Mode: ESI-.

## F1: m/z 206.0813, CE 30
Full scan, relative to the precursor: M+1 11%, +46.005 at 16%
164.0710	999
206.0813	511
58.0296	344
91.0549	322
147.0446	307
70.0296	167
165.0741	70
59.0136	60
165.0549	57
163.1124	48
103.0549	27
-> C11H13NO3, seen as [M-H]-. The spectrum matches N-acetylphenylalanine, CC(=O)NC(Cc1ccccc1)C(=O)O (MSI level 2). Compound class: Organic acids and derivatives / Carboxylic acids and derivatives. Elutes at 3.3 min.
Peak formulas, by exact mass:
  m/z 58.0296 C2H4NO- loss of C9H8O2
  m/z 70.0296 C3H4NO- loss of C8H8O2
  m/z 91.0549 C7H7- (piece *Cc1ccccc1)
  m/z 147.0446 C9H7O2- (piece *C(Cc1ccccc1)C(=O)O)
  m/z 164.0710 C9H10NO2- loss of C2H2O
  m/z 206.0813 C11H12NO3- precursor

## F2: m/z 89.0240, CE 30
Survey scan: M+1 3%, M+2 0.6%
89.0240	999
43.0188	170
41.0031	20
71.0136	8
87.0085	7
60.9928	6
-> Composition C3H5O3-; not identified further. Confidence 1.00. Elutes at 3.3 min.
Peak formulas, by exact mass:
  m/z 41.0031 C2HO- loss of CH4O2
  m/z 43.0188 C2H3O- loss of CH2O2
  m/z 71.0136 C3H3O2- loss of H2O
  m/z 89.0240 C3H5O3- precursor

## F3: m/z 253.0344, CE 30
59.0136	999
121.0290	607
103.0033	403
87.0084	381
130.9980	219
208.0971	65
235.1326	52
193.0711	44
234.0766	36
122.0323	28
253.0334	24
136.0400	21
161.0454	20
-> Composition C11H9O7-; not identified further. Class: Benzene and substituted derivatives. Confidence 1.00. Elutes at 3.4 min.
Peak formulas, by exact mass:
  m/z 59.0136 C2H3O2- loss of C9H6O5
  m/z 87.0084 C3H3O3- loss of C8H6O4
  m/z 103.0033 C3H3O4- loss of C8H6O3
  m/z 121.0290 C7H5O2- loss of C4H4O5
  m/z 130.9980 C4H3O5- loss of C7H6O2
  m/z 253.0334 C11H9O7- precursor

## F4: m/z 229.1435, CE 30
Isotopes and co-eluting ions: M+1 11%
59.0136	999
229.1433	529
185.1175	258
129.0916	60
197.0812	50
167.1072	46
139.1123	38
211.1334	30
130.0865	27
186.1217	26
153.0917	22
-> Composition C12H21O4-; not identified further. Confidence 1.00. Elutes at 3.4 min.
Peak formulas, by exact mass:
  m/z 59.0136 C2H3O2- loss of C10H18O2
  m/z 129.0916 C7H13O2- loss of C5H8O2
  m/z 167.1072 C10H15O2- loss of C2H6O2
  m/z 185.1175 C10H17O3- loss of C2H4O
  m/z 229.1433 C12H21O4- precursor

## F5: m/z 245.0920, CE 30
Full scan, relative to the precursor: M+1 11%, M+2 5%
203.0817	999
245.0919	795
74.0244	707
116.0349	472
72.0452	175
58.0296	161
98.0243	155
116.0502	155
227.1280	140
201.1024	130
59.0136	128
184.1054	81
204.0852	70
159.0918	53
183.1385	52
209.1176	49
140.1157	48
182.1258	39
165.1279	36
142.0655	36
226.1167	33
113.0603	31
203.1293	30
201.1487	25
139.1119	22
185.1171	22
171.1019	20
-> Tentative: N-Acetyltryptophan (C13H14N2O3, [M-H]-), CC(=O)NC(Cc1c[nH]c2ccccc12)C(=O)O, or a close isomer. Compound class: Organic acids and derivatives > Carboxylic acids and derivatives. Elutes at 3.4 min.
Peak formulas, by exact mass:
  m/z 58.0296 C2H4NO- loss of C11H9NO2
  m/z 72.0452 C3H6NO- loss of C10H7NO2
  m/z 74.0244 C2H4NO2- loss of C11H9NO
  m/z 98.0243 C4H4NO2- loss of C9H9NO
  m/z 116.0349 C4H6NO3- loss of C9H7N
  m/z 116.0502 C8H6N- loss of C5H7NO3
  m/z 142.0655 C10H8N- loss of C3H5NO3
  m/z 159.0918 C10H11N2- loss of C3H2O3
  m/z 201.1024 C12H13N2O- loss of CO2
  m/z 203.0817 C11H11N2O2- loss of C2H2O
  m/z 245.0919 C13H13N2O3- precursor

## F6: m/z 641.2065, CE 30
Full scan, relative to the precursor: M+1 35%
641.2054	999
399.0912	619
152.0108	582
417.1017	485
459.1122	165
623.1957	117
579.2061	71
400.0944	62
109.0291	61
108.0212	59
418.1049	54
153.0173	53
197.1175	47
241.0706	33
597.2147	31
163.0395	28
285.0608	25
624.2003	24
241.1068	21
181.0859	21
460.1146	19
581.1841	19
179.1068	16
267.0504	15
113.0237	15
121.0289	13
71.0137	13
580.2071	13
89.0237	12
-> Likely formula C29H38O16 ([M-H]-, ion C29H37O16-). Confidence 0.99. Elutes at 3.4 min.
Peak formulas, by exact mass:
  m/z 109.0291 C6H5O2-
  m/z 152.0108 C7H4O4-•
  m/z 163.0395 C9H7O3-
  m/z 197.1175 C11H17O3-
  m/z 241.0706 C11H13O6-
  m/z 285.0608 C12H13O8-
  m/z 399.0912 C17H19O11-
  m/z 417.1017 C17H21O12-
  m/z 459.1122 C19H23O13- loss of C10H14O3
  m/z 579.2061 C28H35O13- loss of CH2O3
  m/z 597.2147 C28H37O14- loss of CO2
  m/z 623.1957 C29H35O15- loss of H2O
  m/z 641.2054 C29H37O16- precursor

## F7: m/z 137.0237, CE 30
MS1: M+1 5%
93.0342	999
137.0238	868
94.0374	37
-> Composition C7H5O3-; not identified further. May be an in-source fragment. Confidence 1.00. Elutes at 3.4 min.
Peak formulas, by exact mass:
  m/z 93.0342 C6H5O- loss of CO2
  m/z 137.0238 C7H5O3- precursor

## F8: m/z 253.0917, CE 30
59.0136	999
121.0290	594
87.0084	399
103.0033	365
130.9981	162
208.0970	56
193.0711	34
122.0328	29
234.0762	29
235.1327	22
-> Composition C9H17O8-; not identified further. Confidence 0.99. Elutes at 3.4 min.
Chance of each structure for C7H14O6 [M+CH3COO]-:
  Quebrachitol, COC1C(O)C(O)C(O)C(O)C1O, p=0.10
  Methyl beta-galactoside, COC1OC(CO)C(O)C(O)C1O, p=0.04
  none of these, p=0.86
Peak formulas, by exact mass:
  m/z 59.0136 C2H3O2- loss of C7H14O6
  m/z 87.0084 C3H3O3- loss of C6H14O5
  m/z 103.0033 C3H3O4- loss of C6H14O4
  m/z 121.0290 C7H5O2- loss of C2H12O6
  m/z 130.9981 C4H3O5- loss of C5H14O3

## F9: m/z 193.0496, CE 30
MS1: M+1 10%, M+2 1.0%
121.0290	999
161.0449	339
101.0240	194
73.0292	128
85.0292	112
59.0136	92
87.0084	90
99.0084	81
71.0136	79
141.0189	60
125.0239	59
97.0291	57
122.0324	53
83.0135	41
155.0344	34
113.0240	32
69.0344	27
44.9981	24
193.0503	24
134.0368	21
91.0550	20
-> Likely formula C10H10O4 ([M-H]-, ion C10H9O4-). Confidence 0.98. Elutes at 3.4 min.
Peak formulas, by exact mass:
  m/z 59.0136 C2H3O2- loss of C8H6O2
  m/z 71.0136 C3H3O2- loss of C7H6O2
  m/z 73.0292 C3H5O2- loss of C7H4O2
  m/z 83.0135 C4H3O2- loss of C6H6O2
  m/z 85.0292 C4H5O2- loss of C6H4O2
  m/z 87.0084 C3H3O3- loss of C7H6O
  m/z 97.0291 C5H5O2- loss of C5H4O2
  m/z 99.0084 C4H3O3- loss of C6H6O
  m/z 101.0240 C4H5O3- loss of C6H4O
  m/z 121.0290 C7H5O2- loss of C3H4O2
  m/z 125.0239 C6H5O3- loss of C4H4O
  m/z 141.0189 C6H5O4- loss of C4H4
  m/z 193.0503 C10H9O4- precursor

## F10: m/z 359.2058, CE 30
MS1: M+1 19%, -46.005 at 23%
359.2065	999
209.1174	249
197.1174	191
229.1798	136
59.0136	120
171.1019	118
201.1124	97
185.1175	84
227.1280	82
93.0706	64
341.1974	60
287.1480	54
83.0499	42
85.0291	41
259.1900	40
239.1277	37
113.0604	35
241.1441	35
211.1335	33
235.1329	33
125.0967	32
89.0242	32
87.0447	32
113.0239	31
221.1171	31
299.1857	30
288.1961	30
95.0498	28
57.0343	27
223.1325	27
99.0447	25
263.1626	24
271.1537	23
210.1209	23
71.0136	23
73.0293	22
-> Composition C18H31O7-; not identified further. Confidence 0.99. Elutes at 3.4 min.
Peak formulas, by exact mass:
  m/z 57.0343 C3H5O-
  m/z 59.0136 C2H3O2-
  m/z 71.0136 C3H3O2-
  m/z 73.0293 C3H5O2-
  m/z 83.0499 C5H7O-
  m/z 85.0291 C4H5O2-
  m/z 87.0447 C4H7O2-
  m/z 89.0242 C3H5O3-
  m/z 93.0706 C7H9-
  m/z 95.0498 C6H7O-
  m/z 99.0447 C5H7O2-
  m/z 113.0239 C5H5O3-
  m/z 113.0604 C6H9O2-
  m/z 125.0967 C8H13O-
  m/z 171.1019 C9H15O3- loss of C9H16O4
  m/z 185.1175 C10H17O3- loss of C8H14O4
  m/z 197.1174 C11H17O3- loss of C7H14O4
  m/z 201.1124 C10H17O4- loss of C8H14O3
  m/z 209.1174 C12H17O3- loss of C6H14O4
  m/z 211.1335 C12H19O3- loss of C6H12O4
  m/z 223.1325 C13H19O3- loss of C5H12O4
  m/z 227.1280 C12H19O4- loss of C6H12O3
  m/z 229.1798 C13H25O3- loss of C5H6O4
  m/z 239.1277 C13H19O4- loss of C5H12O3
  m/z 241.1441 C13H21O4- loss of C5H10O3
  m/z 259.1900 C14H27O4- loss of C4H4O3
  m/z 271.1537 C14H23O5- loss of C4H8O2
  m/z 287.1480 C14H23O6- loss of C4H8O
  m/z 299.1857 C16H27O5- loss of C2H4O2
  m/z 359.2065 C18H31O7- precursor

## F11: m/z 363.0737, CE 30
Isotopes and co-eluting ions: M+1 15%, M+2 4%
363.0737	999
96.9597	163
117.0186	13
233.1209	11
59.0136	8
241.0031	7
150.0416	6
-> Likely formula C14H20O9S ([M-H]-, ion C14H19O9S-). Confidence 0.92. Elutes at 3.4 min.
Peak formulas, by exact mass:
  m/z 59.0136 C2H3O2-
  m/z 96.9597 HO4S-
  m/z 117.0186 C4H5O4-
  m/z 363.0737 C14H19O9S- precursor

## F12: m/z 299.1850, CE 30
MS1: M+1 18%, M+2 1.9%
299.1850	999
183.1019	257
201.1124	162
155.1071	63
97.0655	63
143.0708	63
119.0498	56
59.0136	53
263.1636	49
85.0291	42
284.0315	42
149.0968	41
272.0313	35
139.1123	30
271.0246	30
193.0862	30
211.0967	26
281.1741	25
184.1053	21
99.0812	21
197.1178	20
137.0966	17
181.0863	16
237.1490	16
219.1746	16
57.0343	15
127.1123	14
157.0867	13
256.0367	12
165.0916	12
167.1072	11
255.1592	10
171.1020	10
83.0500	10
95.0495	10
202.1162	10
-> Composition C16H27O5-; not identified further. Class: Fatty Acyls. Confidence 1.00. Elutes at 3.4 min.
Peak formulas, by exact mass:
  m/z 57.0343 C3H5O-
  m/z 59.0136 C2H3O2-
  m/z 85.0291 C4H5O2-
  m/z 97.0655 C6H9O-
  m/z 99.0812 C6H11O-
  m/z 119.0498 C8H7O- loss of C8H20O4
  m/z 127.1123 C8H15O- loss of C8H12O4
  m/z 137.0966 C9H13O- loss of C7H14O4
  m/z 139.1123 C9H15O- loss of C7H12O4
  m/z 143.0708 C7H11O3- loss of C9H16O2
  m/z 149.0968 C10H13O- loss of C6H14O4
  m/z 155.1071 C9H15O2- loss of C7H12O3
  m/z 157.0867 C8H13O3- loss of C8H14O2
  m/z 165.0916 C10H13O2- loss of C6H14O3
  m/z 167.1072 C10H15O2- loss of C6H12O3
  m/z 171.1020 C9H15O3- loss of C7H12O2
  m/z 181.0863 C10H13O3- loss of C6H14O2
  m/z 183.1019 C10H15O3- loss of C6H12O2
  m/z 197.1178 C11H17O3- loss of C5H10O2
  m/z 201.1124 C10H17O4- loss of C6H10O
  m/z 211.0967 C11H15O4- loss of C5H12O
  m/z 219.1746 C15H23O- loss of CH4O4
  m/z 237.1490 C14H21O3- loss of C2H6O2
  m/z 255.1592 C14H23O4- loss of C2H4O
  m/z 263.1636 C16H23O3- loss of 2 H2O
  m/z 281.1741 C16H25O4- loss of H2O
  m/z 299.1850 C16H27O5- precursor

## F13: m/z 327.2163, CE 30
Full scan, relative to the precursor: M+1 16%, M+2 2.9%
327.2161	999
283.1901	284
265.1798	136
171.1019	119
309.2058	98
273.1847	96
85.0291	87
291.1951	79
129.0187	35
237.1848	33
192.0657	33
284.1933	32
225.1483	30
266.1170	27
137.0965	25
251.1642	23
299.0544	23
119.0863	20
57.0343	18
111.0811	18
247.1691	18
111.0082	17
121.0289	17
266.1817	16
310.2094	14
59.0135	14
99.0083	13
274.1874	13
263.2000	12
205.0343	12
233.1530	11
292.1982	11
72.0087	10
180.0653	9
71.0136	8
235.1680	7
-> Level 3: C18H32O5 | [M-H]- | 9-epi-9-F1t-PhytoP or isomer | CCC1C(O)CC(O)C1C=CC(O)CCCCCCCC(=O)O Chain, branch and double-bond positions are not determined. Class: Fatty Acyls. Elutes at 3.4 min.
Peak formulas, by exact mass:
  m/z 59.0135 C2H3O2-
  m/z 111.0811 C7H11O-
  m/z 119.0863 C9H11-
  m/z 137.0965 C9H13O- loss of C9H18O4
  m/z 171.1019 C9H15O3- loss of C9H16O2
  m/z 237.1848 C15H25O2- loss of C3H6O3
  m/z 247.1691 C16H23O2- loss of C2H8O3
  m/z 263.2000 C17H27O2- loss of CH2O2 + H2O
  m/z 265.1798 C16H25O3- loss of C2H6O2
  m/z 273.1847 C18H25O2- loss of 3 H2O
  m/z 283.1901 C16H27O4- loss of C2H4O
  m/z 291.1951 C18H27O3- loss of 2 H2O
  m/z 309.2058 C18H29O4- loss of H2O
  m/z 327.2161 C18H31O5- precursor

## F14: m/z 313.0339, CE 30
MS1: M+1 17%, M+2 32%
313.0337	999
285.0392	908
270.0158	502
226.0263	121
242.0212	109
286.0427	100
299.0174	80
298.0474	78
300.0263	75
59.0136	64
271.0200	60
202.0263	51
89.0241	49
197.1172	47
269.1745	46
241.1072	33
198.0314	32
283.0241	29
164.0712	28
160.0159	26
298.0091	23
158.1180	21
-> Likely formula C16H10O7 ([M-H]-, ion C16H9O7-). Confidence 0.99. Elutes at 3.4 min.
Peak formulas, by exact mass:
  m/z 285.0392 C15H9O6- loss of CO
  m/z 313.0337 C16H9O7- precursor

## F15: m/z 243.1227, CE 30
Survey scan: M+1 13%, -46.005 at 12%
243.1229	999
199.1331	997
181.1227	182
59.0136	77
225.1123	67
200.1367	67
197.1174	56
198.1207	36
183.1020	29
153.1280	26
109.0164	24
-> Composition C12H19O5-; not identified further. Confidence 1.00. Elutes at 3.5 min.
Peak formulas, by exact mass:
  m/z 59.0136 C2H3O2- loss of C10H16O3
  m/z 181.1227 C11H17O2- loss of CH2O3
  m/z 197.1174 C11H17O3- loss of CH2O2
  m/z 199.1331 C11H19O3- loss of CO2
  m/z 225.1123 C12H17O4- loss of H2O
  m/z 243.1229 C12H19O5- precursor

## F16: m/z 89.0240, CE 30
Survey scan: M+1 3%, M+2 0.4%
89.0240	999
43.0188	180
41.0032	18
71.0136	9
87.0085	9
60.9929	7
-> Composition C3H5O3-; not identified further. Confidence 1.00. Elutes at 3.5 min.
Peak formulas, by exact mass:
  m/z 41.0032 C2HO- loss of CH4O2
  m/z 43.0188 C2H3O- loss of CH2O2
  m/z 71.0136 C3H3O2- loss of H2O
  m/z 89.0240 C3H5O3- precursor

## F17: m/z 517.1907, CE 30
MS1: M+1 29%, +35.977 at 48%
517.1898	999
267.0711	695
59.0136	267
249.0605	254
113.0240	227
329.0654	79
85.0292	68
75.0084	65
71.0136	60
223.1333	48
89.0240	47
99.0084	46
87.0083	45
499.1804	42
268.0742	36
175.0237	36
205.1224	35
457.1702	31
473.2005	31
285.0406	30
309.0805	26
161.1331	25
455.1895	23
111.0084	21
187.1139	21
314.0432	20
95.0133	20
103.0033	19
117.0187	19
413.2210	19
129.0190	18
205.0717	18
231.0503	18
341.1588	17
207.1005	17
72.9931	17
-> Composition C23H33O13-; not identified further. Confidence 0.98. Elutes at 3.5 min.
Peak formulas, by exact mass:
  m/z 59.0136 C2H3O2-
  m/z 71.0136 C3H3O2-
  m/z 75.0084 C2H3O3-
  m/z 85.0292 C4H5O2-
  m/z 87.0083 C3H3O3-
  m/z 89.0240 C3H5O3-
  m/z 99.0084 C4H3O3-
  m/z 113.0240 C5H5O3-
  m/z 175.0237 C6H7O6-
  m/z 205.1224 C13H17O2-
  m/z 223.1333 C13H19O3-
  m/z 249.0605 C9H13O8-
  m/z 267.0711 C9H15O9-
  m/z 457.1702 C21H29O11- loss of C2H4O2
  m/z 473.2005 C22H33O11- loss of CO2
  m/z 499.1804 C23H31O12- loss of H2O
  m/z 517.1898 C23H33O13- precursor

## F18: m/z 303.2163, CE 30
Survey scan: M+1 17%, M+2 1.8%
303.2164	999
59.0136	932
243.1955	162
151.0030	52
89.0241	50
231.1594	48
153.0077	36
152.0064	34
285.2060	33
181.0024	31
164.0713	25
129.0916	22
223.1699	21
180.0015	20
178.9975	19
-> Composition C16H31O5-; not identified further. Confidence 0.99. Elutes at 3.5 min.
Peak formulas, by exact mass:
  m/z 59.0136 C2H3O2-
  m/z 89.0241 C3H5O3-
  m/z 231.1594 C12H23O4- loss of C4H8O
  m/z 243.1955 C14H27O3- loss of C2H4O2
  m/z 303.2164 C16H31O5- precursor

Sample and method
Species: Medicago sativa (alfalfa silage)
Acquired on: Thermo Orbitrap Exploris 120
Study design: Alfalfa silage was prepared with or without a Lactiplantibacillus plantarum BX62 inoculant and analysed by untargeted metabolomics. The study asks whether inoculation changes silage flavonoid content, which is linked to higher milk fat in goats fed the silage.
Method: negative mode
Treatment: Lactiplantibacillus plantarum BX62 inoculation
Material: alfalfa silage
Run details: sample source: BX62 Silage; factor: BX62 inoculation
Project: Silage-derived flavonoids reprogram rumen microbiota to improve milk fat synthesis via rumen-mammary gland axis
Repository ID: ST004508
